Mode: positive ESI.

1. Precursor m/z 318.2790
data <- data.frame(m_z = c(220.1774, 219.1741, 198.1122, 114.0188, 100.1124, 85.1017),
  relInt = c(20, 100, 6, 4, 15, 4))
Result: Ion formula C21H36NO+; adduct and structure open. Confidence 1.00. RT = 4.5 min.
Peak formulas, by exact mass: 219.1741: C15H23O+ loss of C6H13N | 100.1124: C6H14N+ | 85.1017: C6H13+

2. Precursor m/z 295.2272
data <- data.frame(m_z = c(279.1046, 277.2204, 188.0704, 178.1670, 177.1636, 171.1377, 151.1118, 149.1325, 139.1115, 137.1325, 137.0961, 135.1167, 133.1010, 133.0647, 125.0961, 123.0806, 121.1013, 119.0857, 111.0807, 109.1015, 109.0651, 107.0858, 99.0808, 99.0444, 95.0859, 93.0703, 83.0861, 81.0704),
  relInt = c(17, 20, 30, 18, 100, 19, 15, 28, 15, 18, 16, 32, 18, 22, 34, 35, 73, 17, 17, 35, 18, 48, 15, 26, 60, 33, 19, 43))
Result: Ion C18H31O3+, likely [M+H]+ of C18H30O3; structure open. Confidence 0.94. RT = 4.5 min.
Peak formulas, by exact mass: 177.1636: C13H21+ loss of C5H10O3 | 171.1377: C10H19O2+ loss of C8H12O | 151.1118: C10H15O+ loss of C8H16O2 | 149.1325: C11H17+ loss of C7H14O3 | 139.1115: C9H15O+ loss of C9H16O2 | 137.1325: C10H17+ loss of C8H14O3 | 137.0961: C9H13O+ loss of C9H18O2 | 135.1167: C10H15+ loss of C8H16O3 | 133.1010: C10H13+ loss of C8H18O3 | 133.0647: C9H9O+ loss of C9H22O2 | 125.0961: C8H13O+ loss of C10H18O2 | 123.0806: C8H11O+ loss of C10H20O2 | 119.0857: C9H11+ loss of C9H20O3 | 111.0807: C7H11O+ loss of C11H20O2 | 109.1015: C8H13+ loss of C10H18O3 | 109.0651: C7H9O+ loss of C11H22O2 | 107.0858: C8H11+ loss of C10H20O3 | 99.0808: C6H11O+ loss of C12H20O2 | 99.0444: C5H7O2+ loss of C13H24O | 95.0859: C7H11+ | 93.0703: C7H9+ | 83.0861: C6H11+ | 81.0704: C6H9+

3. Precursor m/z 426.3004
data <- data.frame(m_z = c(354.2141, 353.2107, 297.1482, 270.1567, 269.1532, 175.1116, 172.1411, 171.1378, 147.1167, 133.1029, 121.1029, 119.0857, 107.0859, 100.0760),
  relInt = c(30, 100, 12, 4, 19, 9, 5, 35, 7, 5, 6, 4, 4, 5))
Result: Not annotated. RT = 4.5 min

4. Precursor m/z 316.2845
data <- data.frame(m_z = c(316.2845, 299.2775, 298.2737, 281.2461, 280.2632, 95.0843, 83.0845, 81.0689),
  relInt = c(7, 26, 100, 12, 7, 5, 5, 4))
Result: Ion C18H38NO3+, likely [M+H]+ of C18H37NO3; structure open. Confidence 0.93. RT = 4.6 min.
Peak formulas, by exact mass: 316.2845: precursor | 298.2737: C18H36NO2+ loss of H2O | 280.2632: C18H34NO+ loss of 2 H2O

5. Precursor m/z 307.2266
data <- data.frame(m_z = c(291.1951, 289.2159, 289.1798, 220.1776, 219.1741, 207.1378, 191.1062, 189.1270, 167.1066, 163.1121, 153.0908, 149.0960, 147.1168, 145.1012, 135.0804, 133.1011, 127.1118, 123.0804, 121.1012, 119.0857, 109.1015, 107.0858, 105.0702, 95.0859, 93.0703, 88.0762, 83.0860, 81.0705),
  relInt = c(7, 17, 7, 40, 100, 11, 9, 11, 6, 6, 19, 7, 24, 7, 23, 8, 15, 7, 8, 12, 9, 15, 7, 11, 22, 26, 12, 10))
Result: Ion C19H31O3+, likely [M+H]+ of C19H30O3; structure open. Confidence 0.91. RT = 4.7 min.
Structure candidates for C19H30O3 [M+H]+, most likely first: 0.05 CC1(C(=O)O)CCCC2(C)C3CCC4(O)CCC3(CCC12)C4 | 0.04 CC1CCC2C(=C1CO)CCC1C(C)(C(=O)O)CCCC21C | 0.04 C=C1CC2CCC3C(C)(C(=O)O)CCCC3(C)C2CCC1O | 0.03 CC1(O)CCCC2(C)C1CCC13CC(CCC12)C(C(=O)O)C3 | 0.84 something else
Peak formulas, by exact mass: 291.1951: C18H27O3+ loss of CH4 | 289.2159: C19H29O2+ loss of H2O | 219.1741: C15H23O+ loss of C4H8O2 | 207.1378: C13H19O2+ loss of C6H12O | 191.1062: C12H15O2+ loss of C7H16O | 189.1270: C13H17O+ loss of C6H14O2 | 167.1066: C10H15O2+ loss of C9H16O | 163.1121: C11H15O+ loss of C8H16O2 | 153.0908: C9H13O2+ loss of C10H18O | 149.0960: C10H13O+ loss of C9H18O2 | 147.1168: C11H15+ loss of C8H16O3 | 145.1012: C11H13+ loss of C8H18O3 | 135.0804: C9H11O+ loss of C10H20O2 | 133.1011: C10H13+ loss of C9H18O3 | 127.1118: C8H15O+ loss of C11H16O2 | 123.0804: C8H11O+ loss of C11H20O2 | 119.0857: C9H11+ loss of C10H20O3 | 109.1015: C8H13+ loss of C11H18O3 | 107.0858: C8H11+ | 105.0702: C8H9+ | 95.0859: C7H11+ | 93.0703: C7H9+ | 83.0860: C6H11+ | 81.0705: C6H9+

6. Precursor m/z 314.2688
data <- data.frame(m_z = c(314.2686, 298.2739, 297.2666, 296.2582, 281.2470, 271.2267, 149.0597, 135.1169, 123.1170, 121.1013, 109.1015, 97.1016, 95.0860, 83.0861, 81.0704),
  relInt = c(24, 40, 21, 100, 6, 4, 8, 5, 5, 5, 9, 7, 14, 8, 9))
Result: Ion formula C18H36NO3+; adduct and structure open. Confidence 0.99. RT = 4.7 min.
Peak formulas, by exact mass: 314.2686: precursor | 296.2582: C18H34NO2+ loss of H2O | 271.2267: C16H31O3+ loss of C2H5N | 135.1169: C10H15+ loss of C8H21NO3 | 123.1170: C9H15+ loss of C9H21NO3 | 109.1015: C8H13+ | 97.1016: C7H13+ | 95.0860: C7H11+ | 83.0861: C6H11+ | 81.0704: C6H9+

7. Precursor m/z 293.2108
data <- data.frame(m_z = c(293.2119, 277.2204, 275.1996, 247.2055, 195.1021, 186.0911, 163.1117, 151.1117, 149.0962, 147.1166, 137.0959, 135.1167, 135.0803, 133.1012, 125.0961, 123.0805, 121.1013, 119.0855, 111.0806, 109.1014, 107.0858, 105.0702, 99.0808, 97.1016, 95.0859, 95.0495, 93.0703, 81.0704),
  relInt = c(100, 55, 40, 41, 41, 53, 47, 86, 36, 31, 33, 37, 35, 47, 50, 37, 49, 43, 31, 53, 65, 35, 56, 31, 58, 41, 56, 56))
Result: Ion formula C18H29O3+; adduct and structure open. Likely class: Fatty Acyls. Confidence 1.00. RT = 4.7 min.
Peak formulas, by exact mass: 293.2119: precursor | 275.1996: C18H27O2+ loss of H2O | 247.2055: C17H27O+ loss of CH2O2 | 195.1021: C11H15O3+ loss of C7H14 | 163.1117: C11H15O+ loss of C7H14O2 | 151.1117: C10H15O+ loss of C8H14O2 | 149.0962: C10H13O+ loss of C8H16O2 | 147.1166: C11H15+ loss of C7H14O3 | 137.0959: C9H13O+ loss of C9H16O2 | 135.1167: C10H15+ loss of C8H14O3 | 135.0803: C9H11O+ loss of C9H18O2 | 133.1012: C10H13+ loss of C8H16O3 | 125.0961: C8H13O+ loss of C10H16O2 | 123.0805: C8H11O+ loss of C10H18O2 | 119.0855: C9H11+ loss of C9H18O3 | 111.0806: C7H11O+ loss of C11H18O2 | 109.1014: C8H13+ loss of C10H16O3 | 107.0858: C8H11+ loss of C10H18O3 | 105.0702: C8H9+ loss of C10H20O3 | 99.0808: C6H11O+ loss of C12H18O2 | 97.1016: C7H13+ loss of C11H16O3 | 95.0859: C7H11+ loss of C11H18O3 | 95.0495: C6H7O+ loss of C12H22O2 | 93.0703: C7H9+ | 81.0704: C6H9+

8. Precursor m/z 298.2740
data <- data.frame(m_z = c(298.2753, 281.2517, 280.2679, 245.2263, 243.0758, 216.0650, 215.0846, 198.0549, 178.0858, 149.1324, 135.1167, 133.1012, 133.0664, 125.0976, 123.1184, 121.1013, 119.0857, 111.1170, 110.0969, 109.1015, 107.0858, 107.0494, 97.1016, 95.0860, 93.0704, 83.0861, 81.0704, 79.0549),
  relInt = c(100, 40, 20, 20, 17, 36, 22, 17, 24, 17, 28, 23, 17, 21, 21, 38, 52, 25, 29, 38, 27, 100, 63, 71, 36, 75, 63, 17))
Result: Ion formula C18H36NO2+; adduct and structure open. Confidence 0.99. RT = 4.7 min.
Structure candidates for C18H35NO2 [M+H]+, most likely first: 0.07 18-aminooctadec-9-enoic acid, NCCCCCCCCC=CCCCCCCCC(=O)O | 0.05 12-aminooctadec-9-enoic acid, CCCCCCC(N)CC=CCCCCCCCC(=O)O | 0.88 something else
Peak formulas, by exact mass: 298.2753: precursor | 245.2263: C18H29+ loss of 2 H2O + NH3 | 149.1324: C11H17+ loss of C7H19NO2 | 135.1167: C10H15+ loss of C8H21NO2 | 133.1012: C10H13+ loss of C8H23NO2 | 119.0857: C9H11+ loss of C9H25NO2 | 111.1170: C8H15+ loss of C10H21NO2 | 110.0969: C7H12N+ loss of C11H24O2 | 109.1015: C8H13+ loss of C10H23NO2 | 107.0858: C8H11+ loss of C10H25NO2 | 107.0494: C7H7O+ loss of C11H29NO | 97.1016: C7H13+ | 95.0860: C7H11+ | 93.0704: C7H9+ | 83.0861: C6H11+ | 81.0704: C6H9+ | 79.0549: C6H7+

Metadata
Species named by the depositors: Bike
Acquired on: Q Exactive
Preparation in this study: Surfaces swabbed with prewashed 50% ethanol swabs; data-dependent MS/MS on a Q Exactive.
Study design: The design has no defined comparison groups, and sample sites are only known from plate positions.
Material: swab of bike, helmet or lock surface
Extract: 50% ethanol swab
Setting: bike and helmet surfaces
Project: Wide MS Course Human Habitat Group 1
